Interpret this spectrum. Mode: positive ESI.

spec = Spectrum(Spectrum="F1", Charge="1+", PrecursorMz=198.1854, Mz=[50.0158, 51.0233, 53.0389, 55.0182, 55.0546, 57.0702, 67.0545, 69.0700, 72.0446, 74.0964, 79.0541, 83.0492, 83.0857, 95.0493, 95.0858, 97.0077, 158.0024, 198.1856], height=[2, 2, 3, 3, 39, 13, 3, 15, 2, 3, 3, 3, 3, 3, 2, 11, 2, 100], ann=["", "C4H3+", "C4H5+", "C3H3O+", "C4H7+", "C4H9+", "C5H7+", "C5H9+", "C3H6NO+", "C4H12N+", "C6H7+", "C5H7O+", "C6H11+", "C6H7O+", "C7H11+", "", "", "precursor"])
Result: Ion formula C12H24NO+; adduct and structure open. Confidence 1.00. RT 8.9 min.

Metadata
Sample origin: Homo sapiens
MS platform: Q Exactive
Sample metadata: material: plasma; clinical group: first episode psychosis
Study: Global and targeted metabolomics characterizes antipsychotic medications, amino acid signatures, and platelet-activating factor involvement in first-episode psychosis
